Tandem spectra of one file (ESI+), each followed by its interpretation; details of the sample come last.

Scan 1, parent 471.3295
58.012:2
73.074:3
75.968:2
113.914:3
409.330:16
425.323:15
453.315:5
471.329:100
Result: No annotation. RT = 297 s

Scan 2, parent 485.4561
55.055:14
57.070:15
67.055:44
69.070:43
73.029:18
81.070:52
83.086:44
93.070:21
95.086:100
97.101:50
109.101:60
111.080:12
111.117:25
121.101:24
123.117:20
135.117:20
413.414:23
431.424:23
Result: Ion C30H61O4+, likely [M+H]+ of C30H60O4; structure open. Estimated probability 0.96. RT = 474 s.
Fragment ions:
- 55.055 = C4H7+
- 57.070 = C4H9+
- 67.055 = C5H7+
- 69.070 = C5H9+
- 73.029 = C3H5O2+
- 81.070 = C6H9+
- 83.086 = C6H11+
- 93.070 = C7H9+
- 95.086 = C7H11+
- 97.101 = C7H13+
- 109.101 = C8H13+
- 111.080 = C7H11O+
- 111.117 = C8H15+
- 121.101 = C9H13+
- 123.117 = C9H15+
- 135.117 = C10H15+
- 413.414 = C30H53+ (loss of H8O4)
- 431.424 = C30H55O+ (loss of 3 H2O)
Ranked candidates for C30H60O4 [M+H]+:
- 2-[1,2,2-tris(2-hydroxyethyl)cyclodocosyl]ethanol, OCCC1(CCO)CCCCCCCCCCCCCCCCCCCCC1(CCO)CCO: 0.26
- [1,2,2-tris(hydroxymethyl)cyclohexacosyl]methanol, OCC1(CO)CCCCCCCCCCCCCCCCCCCCCCCCC1(CO)CO: 0.05
- cyclotriacontane-1,1,2,2-tetrol, OC1(O)CCCCCCCCCCCCCCCCCCCCCCCCCCCCC1(O)O: 0.05
- not listed: 0.64

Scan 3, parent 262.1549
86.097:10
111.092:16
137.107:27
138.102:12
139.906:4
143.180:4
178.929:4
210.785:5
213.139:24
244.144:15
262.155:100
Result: Ion C14H20N3O2+, likely [M+H]+ of C14H19N3O2; structure open. Estimated probability 0.87. RT = 132 s.
Fragment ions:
- 86.097 = C5H12N+
- 111.092 = C6H11N2+
- 137.107 = C8H13N2+
- 138.102 = C7H12N3+
- 244.144 = C14H18N3O+ (loss of H2O)
- 262.155 = C14H20N3O2+ precursor

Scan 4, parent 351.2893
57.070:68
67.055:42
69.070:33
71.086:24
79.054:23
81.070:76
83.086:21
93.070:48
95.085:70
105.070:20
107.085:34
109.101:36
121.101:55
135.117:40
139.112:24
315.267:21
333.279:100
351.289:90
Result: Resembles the [M+H-H2O]+ spectrum of 8-hydroxy-8-(3-octyloxiran-2-yl)octanoic acid (CCCCCCCCC1OC1C(O)CCCCCCC(=O)O, m/z 297.2424); the precursor differs by +C4H6. That gives C22H39O3+. Treat the relationship as a lead only. RT = 299 s.
Fragment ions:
- 57.070 = C4H9+
- 67.055 = C5H7+
- 69.070 = C5H9+
- 71.086 = C5H11+
- 79.054 = C6H7+
- 81.070 = C6H9+
- 83.086 = C6H11+
- 93.070 = C7H9+
- 95.085 = C7H11+
- 105.070 = C8H9+
- 107.085 = C8H11+
- 109.101 = C8H13+
- 121.101 = C9H13+
- 135.117 = C10H15+
- 139.112 = C9H15O+
- 315.267 = C22H35O+ (loss of 2 H2O)
- 333.279 = C22H37O2+ (loss of H2O)
- 351.289 = C22H39O3+ precursor

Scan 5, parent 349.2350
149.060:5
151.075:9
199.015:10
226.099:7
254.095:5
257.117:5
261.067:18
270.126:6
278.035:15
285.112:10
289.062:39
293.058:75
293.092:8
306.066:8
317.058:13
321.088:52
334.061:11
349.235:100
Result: No annotation. RT = 395 s

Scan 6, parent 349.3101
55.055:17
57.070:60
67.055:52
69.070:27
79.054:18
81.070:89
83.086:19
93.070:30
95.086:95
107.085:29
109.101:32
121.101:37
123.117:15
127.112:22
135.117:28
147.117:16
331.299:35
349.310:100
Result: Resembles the [M+H-H2O]+ spectrum of FA 20:2;O (m/z 307.2632); the precursor differs by +C3H6. That gives C23H41O2+. Probably C3H6 more (longer chain); the site is not known. The formula is firmer than the structure. RT = 330 s.
Fragment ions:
- 55.055 = C4H7+
- 57.070 = C4H9+
- 67.055 = C5H7+
- 69.070 = C5H9+
- 79.054 = C6H7+
- 81.070 = C6H9+
- 83.086 = C6H11+
- 93.070 = C7H9+
- 95.086 = C7H11+
- 107.085 = C8H11+
- 109.101 = C8H13+
- 121.101 = C9H13+
- 123.117 = C9H15+
- 127.112 = C8H15O+
- 135.117 = C10H15+
- 147.117 = C11H15+
- 331.299 = C23H39O+ (loss of H2O)
- 349.310 = C23H41O2+ precursor

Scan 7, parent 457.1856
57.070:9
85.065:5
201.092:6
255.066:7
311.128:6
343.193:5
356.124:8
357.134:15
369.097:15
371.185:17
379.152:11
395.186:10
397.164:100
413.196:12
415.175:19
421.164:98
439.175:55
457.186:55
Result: Neutral formula C25H28O8 ([M+H]+); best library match Lobaric Acid, SMILES CCCCCc1c2c(cc(O)c1C(=O)O)OC(=O)c1c(cc(OC)cc1C(=O)CCCC)O2. (Phenylpropanoids and polyketides > Depsides and depsidones). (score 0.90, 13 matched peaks). RT = 411 s.
Fragment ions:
- 201.092 = C13H13O2+
- 255.066 = C15H11O4+
- 311.128 = C19H19O4+
- 357.134 = C20H21O6+
- 369.097 = C20H17O7+ (loss of C5H12O)
- 371.185 = C22H27O5+ (loss of C3H2O3)
- 395.186 = C24H27O5+ (loss of CH2O3)
- 397.164 = C23H25O6+ (loss of C2H4O2)
- 413.196 = C24H29O6+ (loss of CO2)
- 421.164 = C25H25O6+ (loss of 2 H2O)
- 439.175 = C25H27O7+ (loss of H2O)
- 457.186 = C25H29O8+ precursor

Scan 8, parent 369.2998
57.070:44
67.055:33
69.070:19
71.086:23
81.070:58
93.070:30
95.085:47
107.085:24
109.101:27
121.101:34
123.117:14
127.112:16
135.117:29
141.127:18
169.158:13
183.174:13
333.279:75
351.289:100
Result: Ion formula C22H41O4+; adduct and structure open. Estimated probability 0.99. RT = 299 s.
Fragment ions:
- 57.070 = C4H9+
- 67.055 = C5H7+
- 69.070 = C5H9+
- 71.086 = C5H11+
- 81.070 = C6H9+
- 93.070 = C7H9+
- 95.085 = C7H11+
- 107.085 = C8H11+
- 109.101 = C8H13+
- 121.101 = C9H13+
- 123.117 = C9H15+
- 127.112 = C8H15O+
- 135.117 = C10H15+
- 141.127 = C9H17O+
- 169.158 = C11H21O+
- 183.174 = C12H23O+
- 333.279 = C22H37O2+ (loss of 2 H2O)
- 351.289 = C22H39O3+ (loss of H2O)

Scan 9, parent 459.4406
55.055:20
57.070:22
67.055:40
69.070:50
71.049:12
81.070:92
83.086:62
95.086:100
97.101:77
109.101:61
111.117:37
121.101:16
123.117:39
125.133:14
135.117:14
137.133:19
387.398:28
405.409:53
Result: Ion C28H59O4+, likely [M+H]+ of C28H58O4; structure open. Likely class: Fatty Acyls. Estimated probability 0.99. RT = 423 s.
Fragment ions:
- 55.055 = C4H7+
- 57.070 = C4H9+
- 67.055 = C5H7+
- 69.070 = C5H9+
- 71.049 = C4H7O+
- 81.070 = C6H9+
- 83.086 = C6H11+
- 95.086 = C7H11+
- 97.101 = C7H13+
- 109.101 = C8H13+
- 111.117 = C8H15+
- 121.101 = C9H13+
- 123.117 = C9H15+
- 125.133 = C9H17+
- 135.117 = C10H15+
- 137.133 = C10H17+
- 387.398 = C28H51+ (loss of H8O4)
- 405.409 = C28H53O+ (loss of 3 H2O)

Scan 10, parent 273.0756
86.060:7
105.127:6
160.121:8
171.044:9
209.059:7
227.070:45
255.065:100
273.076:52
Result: Ion formula C15H13O5+; adduct and structure open. Estimated probability 1.00. RT = 174 s.
Fragment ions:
- 171.044 = C11H7O2+
- 209.059 = C14H9O2+ (loss of CH2O2 + H2O)
- 227.070 = C14H11O3+ (loss of CH2O2)
- 255.065 = C15H11O4+ (loss of H2O)
- 273.076 = C15H13O5+ precursor

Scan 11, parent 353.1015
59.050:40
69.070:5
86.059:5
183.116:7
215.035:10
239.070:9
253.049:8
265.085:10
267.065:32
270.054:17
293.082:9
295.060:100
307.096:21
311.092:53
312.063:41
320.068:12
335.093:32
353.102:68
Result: Ion formula C20H17O6+; adduct and structure open. Estimated probability 0.98. RT = 266 s.
Fragment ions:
- 59.050 = C3H7O+
- 69.070 = C5H9+
- 215.035 = C12H7O4+
- 239.070 = C15H11O3+
- 253.049 = C15H9O4+
- 265.085 = C17H13O3+ (loss of C3H4O3)
- 267.065 = C16H11O4+ (loss of C4H6O2)
- 293.082 = C18H13O4+ (loss of C2H4O2)
- 295.060 = C17H11O5+ (loss of C3H6O)
- 307.096 = C19H15O4+ (loss of CH2O2)
- 311.092 = C18H15O5+ (loss of C2H2O)
- 312.063 = C17H12O6+•
- 320.068 = C19H12O5+•
- 353.102 = C20H17O6+ precursor

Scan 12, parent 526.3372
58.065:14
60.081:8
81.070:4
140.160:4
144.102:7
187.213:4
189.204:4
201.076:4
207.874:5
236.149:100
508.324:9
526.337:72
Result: Ion C28H48NO8+, likely [M+H]+ of C28H47NO8; structure open. Estimated probability 0.88. RT = 250 s.
Fragment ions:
- 58.065 = C3H8N+
- 60.081 = C3H10N+
- 81.070 = C6H9+
- 144.102 = C7H14NO2+
- 201.076 = C9H13O5+
- 236.149 = C10H22NO5+
- 526.337 = C28H48NO8+ precursor

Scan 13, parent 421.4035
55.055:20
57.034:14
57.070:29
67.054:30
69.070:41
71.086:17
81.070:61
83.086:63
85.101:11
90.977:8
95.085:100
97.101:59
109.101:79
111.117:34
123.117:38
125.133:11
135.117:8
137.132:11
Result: Ion formula C28H53O2+; adduct and structure open. Estimated probability 0.99. RT = 473 s.
Fragment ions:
- 55.055 = C4H7+
- 57.034 = C3H5O+
- 57.070 = C4H9+
- 67.054 = C5H7+
- 69.070 = C5H9+
- 71.086 = C5H11+
- 81.070 = C6H9+
- 83.086 = C6H11+
- 85.101 = C6H13+
- 95.085 = C7H11+
- 97.101 = C7H13+
- 109.101 = C8H13+
- 111.117 = C8H15+
- 123.117 = C9H15+
- 125.133 = C9H17+
- 135.117 = C10H15+
- 137.132 = C10H17+

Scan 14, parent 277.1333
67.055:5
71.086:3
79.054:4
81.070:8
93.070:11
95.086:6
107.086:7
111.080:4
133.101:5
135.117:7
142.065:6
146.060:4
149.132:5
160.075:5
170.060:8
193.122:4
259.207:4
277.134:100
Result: Ion formula C18H17N2O+; adduct and structure open. Estimated probability 0.96. RT = 353 s.
Fragment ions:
- 67.055 = C5H7+
- 79.054 = C6H7+
- 81.070 = C6H9+
- 93.070 = C7H9+
- 95.086 = C7H11+
- 107.086 = C8H11+
- 111.080 = C7H11O+
- 133.101 = C10H13+
- 142.065 = C10H8N+
- 146.060 = C9H8NO+
- 160.075 = C10H10NO+
- 170.060 = C11H8NO+
- 277.134 = C18H17N2O+ precursor

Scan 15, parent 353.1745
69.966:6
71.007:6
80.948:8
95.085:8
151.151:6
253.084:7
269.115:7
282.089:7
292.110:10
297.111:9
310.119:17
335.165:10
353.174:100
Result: Ion formula C22H25O4+; adduct and structure open. Estimated probability 0.95. RT = 404 s.
Fragment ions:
- 95.085 = C7H11+
- 282.089 = C17H14O4+•
- 292.110 = C19H16O3+•
- 297.111 = C18H17O4+ (loss of C4H8)
- 310.119 = C19H18O4+•
- 335.165 = C22H23O3+ (loss of H2O)
- 353.174 = C22H25O4+ precursor
Ranked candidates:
- Calanolide A, CCCc1cc(=O)oc2c3c(c4c(c12)OC(C)(C)C=C4)OC(C)C(C)C3O as [M+H-H2O]+: 0.23
- 6-hexyl-7-hydroxy-3-(4-methoxyphenyl)chromen-4-one, CCCCCCc1cc2c(=O)c(-c3ccc(OC)cc3)coc2cc1O as [M+H]+: 0.06
- not listed: 0.71

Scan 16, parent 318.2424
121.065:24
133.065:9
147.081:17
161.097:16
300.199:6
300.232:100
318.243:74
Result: Ion C20H32NO2+, likely [M+H]+ of C20H31NO2; structure open. Estimated probability 0.71. RT = 333 s.
Fragment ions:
- 121.065 = C8H9O+
- 133.065 = C9H9O+
- 147.081 = C10H11O+
- 161.097 = C11H13O+
- 300.232 = C20H30NO+ (loss of H2O)
- 318.243 = C20H32NO2+ precursor

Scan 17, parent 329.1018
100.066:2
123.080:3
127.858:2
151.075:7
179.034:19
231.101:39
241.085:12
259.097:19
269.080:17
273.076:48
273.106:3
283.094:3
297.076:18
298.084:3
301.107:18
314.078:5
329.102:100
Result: Ion formula C18H17O6+; adduct and structure open. Likely class: Depsides and depsidones. Estimated probability 1.00. RT = 392 s.
Fragment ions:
- 123.080 = C8H11O+
- 151.075 = C9H11O2+
- 179.034 = C9H7O4+
- 231.101 = C14H15O3+ (loss of C4H2O3)
- 241.085 = C15H13O3+ (loss of C3H4O3)
- 259.097 = C15H15O4+ (loss of C3H2O2)
- 269.080 = C16H13O4+ (loss of C2H4O2)
- 273.076 = C15H13O5+ (loss of C3H4O)
- 297.076 = C17H13O5+ (loss of CH4O)
- 301.107 = C17H17O5+ (loss of CO)
- 314.078 = C17H14O6+•
- 329.102 = C18H17O6+ precursor

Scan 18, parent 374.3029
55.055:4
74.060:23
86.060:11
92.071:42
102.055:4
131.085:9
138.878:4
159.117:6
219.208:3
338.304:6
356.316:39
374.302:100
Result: Ion formula C22H41NNaO2+; adduct and structure open. Another ion of the same compound would help confirm this. Estimated probability 0.96. RT = 421 s.
Fragment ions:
- 55.055 = C4H7+
- 74.060 = C3H8NO+
- 86.060 = C4H8NO+
- 92.071 = C3H10NO2+
- 102.055 = C4H8NO2+
- 131.085 = C10H11+
- 159.117 = C12H15+
- 374.302 = C22H41NNaO2+ precursor

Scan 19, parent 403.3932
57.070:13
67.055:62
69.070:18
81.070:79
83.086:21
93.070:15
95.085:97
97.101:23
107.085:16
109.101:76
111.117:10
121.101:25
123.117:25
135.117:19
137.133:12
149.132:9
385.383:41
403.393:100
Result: Ion formula C28H51O+; adduct and structure open. Estimated probability 1.00. RT = 430 s.
Fragment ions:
- 57.070 = C4H9+
- 67.055 = C5H7+
- 69.070 = C5H9+
- 81.070 = C6H9+
- 83.086 = C6H11+
- 93.070 = C7H9+
- 95.085 = C7H11+
- 97.101 = C7H13+
- 107.085 = C8H11+
- 109.101 = C8H13+
- 111.117 = C8H15+
- 121.101 = C9H13+
- 123.117 = C9H15+
- 135.117 = C10H15+
- 137.133 = C10H17+
- 149.132 = C11H17+
- 385.383 = C28H49+ (loss of H2O)
- 403.393 = C28H51O+ precursor
Ranked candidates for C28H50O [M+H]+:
- CCCCCCCCCCCCCCCCCCCCCC=CC=CC=CC=O (in silico): 0.08
- not listed: 0.92

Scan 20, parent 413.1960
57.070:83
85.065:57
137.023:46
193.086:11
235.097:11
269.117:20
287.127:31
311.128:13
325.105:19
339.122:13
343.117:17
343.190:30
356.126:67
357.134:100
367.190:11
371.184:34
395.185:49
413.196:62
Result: Ion formula C24H29O6+; adduct and structure open. Estimated probability 1.00. RT = 345 s.
Fragment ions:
- 57.070 = C4H9+
- 85.065 = C5H9O+
- 137.023 = C7H5O3+
- 193.086 = C11H13O3+
- 235.097 = C13H15O4+
- 269.117 = C17H17O3+
- 287.127 = C17H19O4+
- 311.128 = C19H19O4+
- 339.122 = C20H19O5+ (loss of C4H10O)
- 343.117 = C19H19O6+ (loss of C5H10)
- 343.190 = C21H27O4+ (loss of C3H2O2)
- 356.126 = C20H20O6+•
- 357.134 = C20H21O6+ (loss of C4H8)
- 367.190 = C23H27O4+ (loss of CH2O2)
- 371.184 = C22H27O5+ (loss of C2H2O)
- 395.185 = C24H27O5+ (loss of H2O)
- 413.196 = C24H29O6+ precursor

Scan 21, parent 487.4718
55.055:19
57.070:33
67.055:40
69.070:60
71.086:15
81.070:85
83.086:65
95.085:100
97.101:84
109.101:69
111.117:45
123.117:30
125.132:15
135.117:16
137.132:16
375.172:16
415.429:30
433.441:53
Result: Ion C30H63O4+, likely [M+H]+ of C30H62O4; structure open. Likely class: Fatty Acyls. Estimated probability 0.96. RT = 464 s.
Fragment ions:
- 55.055 = C4H7+
- 57.070 = C4H9+
- 67.055 = C5H7+
- 69.070 = C5H9+
- 71.086 = C5H11+
- 81.070 = C6H9+
- 83.086 = C6H11+
- 95.085 = C7H11+
- 97.101 = C7H13+
- 109.101 = C8H13+
- 111.117 = C8H15+
- 123.117 = C9H15+
- 125.132 = C9H17+
- 135.117 = C10H15+
- 137.132 = C10H17+
- 415.429 = C30H55+ (loss of H8O4)
- 433.441 = C30H57O+ (loss of 3 H2O)
Ranked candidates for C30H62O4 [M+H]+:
- triacontane-1,3,27,29-tetrol, CC(O)CC(O)CCCCCCCCCCCCCCCCCCCCCCCC(O)CCO: 0.26
- not listed: 0.74

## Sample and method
Source given for the study: environmental samples
Mass spectrometer: Q Exactive
Preparation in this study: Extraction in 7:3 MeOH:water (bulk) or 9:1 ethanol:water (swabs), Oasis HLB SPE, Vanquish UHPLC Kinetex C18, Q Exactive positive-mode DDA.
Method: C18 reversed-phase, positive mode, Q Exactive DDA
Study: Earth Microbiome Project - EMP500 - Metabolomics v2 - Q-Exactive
